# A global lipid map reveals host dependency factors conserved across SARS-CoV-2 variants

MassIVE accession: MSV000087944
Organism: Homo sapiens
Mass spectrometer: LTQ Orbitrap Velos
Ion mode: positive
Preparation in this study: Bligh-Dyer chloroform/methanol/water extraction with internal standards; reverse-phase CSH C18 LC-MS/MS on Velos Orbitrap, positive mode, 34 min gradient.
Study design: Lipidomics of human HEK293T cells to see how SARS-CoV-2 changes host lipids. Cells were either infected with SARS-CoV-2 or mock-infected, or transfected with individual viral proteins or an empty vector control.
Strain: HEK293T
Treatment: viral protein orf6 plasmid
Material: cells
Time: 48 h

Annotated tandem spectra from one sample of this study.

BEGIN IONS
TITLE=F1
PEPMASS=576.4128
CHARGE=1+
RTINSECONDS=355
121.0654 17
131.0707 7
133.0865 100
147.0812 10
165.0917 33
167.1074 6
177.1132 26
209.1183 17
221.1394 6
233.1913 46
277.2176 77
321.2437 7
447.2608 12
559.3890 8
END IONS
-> Ion formula C30H58NO9+; adduct and structure open.
Fragment ions: 121.0654 C8H9O+ | 131.0707 C6H11O3+ | 133.0865 C6H13O3+ | 147.0812 C10H11O+ | 165.0917 C10H13O2+ | 167.1074 C10H15O2+ | 177.1132 C8H17O4+ | 209.1183 C12H17O3+ | 221.1394 C10H21O5+ | 233.1913 C16H25O+ | 277.2176 C18H29O2+ | 447.2608 C22H39O9+ (loss of C8H19N)

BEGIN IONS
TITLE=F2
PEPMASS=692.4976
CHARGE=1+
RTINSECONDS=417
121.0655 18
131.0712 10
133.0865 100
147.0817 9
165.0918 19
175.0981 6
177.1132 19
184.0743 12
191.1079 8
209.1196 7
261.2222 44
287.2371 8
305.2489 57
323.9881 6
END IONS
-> C36H70NO11+; most likely C36H66O11 as [M+NH4]+. No structure assigned.
Fragment ions: 121.0655 C8H9O+ | 131.0712 C6H11O3+ | 133.0865 C6H13O3+ | 147.0817 C10H11O+ | 165.0918 C10H13O2+ | 175.0981 C8H15O4+ | 177.1132 C8H17O4+ | 184.0743 C9H12O4+• | 191.1079 C12H15O2+ | 261.2222 C18H29O+ | 305.2489 C20H33O2+
Ranked candidates for C36H66O11 [M+NH4]+: CCCCCCCCCCc1ccc(OCCOCCOCCOCCOCCOCCOCCOCCOCCOCCO)cc1 (in silico) 0.19 | CCCCCCCCCCc1ccccc1OCCOCCOCCOCCOCCOCCOCCOCCOCCOCCO 0.04 | other 0.77

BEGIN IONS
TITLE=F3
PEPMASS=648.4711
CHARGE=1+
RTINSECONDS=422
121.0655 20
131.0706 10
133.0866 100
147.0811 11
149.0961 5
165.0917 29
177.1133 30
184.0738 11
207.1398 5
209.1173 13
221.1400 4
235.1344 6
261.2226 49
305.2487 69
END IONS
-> C34H66NO10+; most likely C34H62O10 as [M+NH4]+. No structure assigned.
Fragment ions: 121.0655 C8H9O+ | 131.0706 C6H11O3+ | 147.0811 C10H11O+ | 149.0961 C10H13O+ | 165.0917 C10H13O2+ | 184.0738 C9H12O4+• | 207.1398 C13H19O2+ | 209.1173 C12H17O3+ | 235.1344 C14H19O3+ | 261.2226 C18H29O+ | 305.2487 C20H33O2+
Ranked candidates for C34H62O10 [M+NH4]+: CCCCCCCCCCc1ccc(OCCOCCOCCOCCOCCOCCOCCOCCOCCO)cc1 (in silico) 0.15 | other 0.85

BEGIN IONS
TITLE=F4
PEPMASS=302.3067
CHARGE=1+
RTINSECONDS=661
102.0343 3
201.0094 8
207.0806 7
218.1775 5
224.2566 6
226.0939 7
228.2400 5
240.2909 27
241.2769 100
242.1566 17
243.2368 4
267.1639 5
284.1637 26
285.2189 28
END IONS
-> Ion formula C18H40NO2+; adduct and structure open.

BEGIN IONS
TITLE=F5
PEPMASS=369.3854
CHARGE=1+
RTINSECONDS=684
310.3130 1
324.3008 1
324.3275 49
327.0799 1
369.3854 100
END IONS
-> C23H49N2O+; most likely C23H48N2O as [M+H]+. No structure assigned.
Fragment ions: 324.3275 C21H42NO+ (loss of C2H7N) | 369.3854 C23H49N2O+ (precursor)
Ranked candidates for C23H48N2O [M+H]+: Stearamidopropyl dimethylamine, CCCCCCCCCCCCCCCCCC(=O)NCCCN(C)C 0.49 | N-[3-(dimethylamino)propyl]-16-methylheptadecanamide, CC(C)CCCCCCCCCCCCCCC(=O)NCCCN(C)C 0.22 | N-[1-(dimethylamino)propan-2-yl]octadecanamide, CCCCCCCCCCCCCCCCCC(=O)NC(C)CN(C)C 0.07 | other 0.22

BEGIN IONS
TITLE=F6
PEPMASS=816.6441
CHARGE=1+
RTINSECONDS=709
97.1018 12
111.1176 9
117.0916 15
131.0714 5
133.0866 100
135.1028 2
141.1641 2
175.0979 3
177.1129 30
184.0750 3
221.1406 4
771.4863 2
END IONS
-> C42H90NO13+; most likely C42H86O13 as [M+NH4]+. No structure assigned.
Fragment ions: 97.1018 C7H13+ | 111.1176 C8H15+ | 117.0916 C6H13O2+ | 131.0714 C6H11O3+ | 133.0866 C6H13O3+ | 177.1129 C8H17O4+
Ranked candidates for C42H86O13 [M+NH4]+: CCCCCCCCCCCCCCCCCCOCCOCCOCCOCCOCCOCCOCCOCCOCCOCCOCCOCCO 0.49 | other 0.51

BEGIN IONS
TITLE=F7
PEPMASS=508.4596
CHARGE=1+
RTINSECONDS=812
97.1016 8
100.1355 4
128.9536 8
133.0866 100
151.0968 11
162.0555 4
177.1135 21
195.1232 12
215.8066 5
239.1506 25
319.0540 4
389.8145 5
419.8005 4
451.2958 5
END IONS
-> C28H62NO6+; most likely C28H58O6 as [M+NH4]+. No structure assigned.
Fragment ions: 97.1016 C7H13+ | 151.0968 C6H15O4+ | 195.1232 C8H19O5+ | 239.1506 C10H23O6+
Ranked candidates for C28H58O6 [M+NH4]+: 2-[2-[2-[2-(2-octadecoxyethoxy)ethoxy]ethoxy]ethoxy]ethanol, CCCCCCCCCCCCCCCCCCOCCOCCOCCOCCOCCO 0.50 | CCCCCCCCCCCCCCCCCCC(O)COCCOCCOCCOCCO 0.03 | other 0.47

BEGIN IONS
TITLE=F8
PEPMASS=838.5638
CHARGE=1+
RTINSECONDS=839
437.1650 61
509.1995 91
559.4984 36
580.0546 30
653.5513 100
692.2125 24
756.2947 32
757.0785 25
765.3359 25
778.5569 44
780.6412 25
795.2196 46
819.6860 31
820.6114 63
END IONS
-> Lipid: PS 40:5 (C46H80NO10P, [M+H]+). Only the total of carbons and double bonds is known.
Fragment ions: 559.4984 C36H65NO3+• | 778.5569 C45H79O8P+•
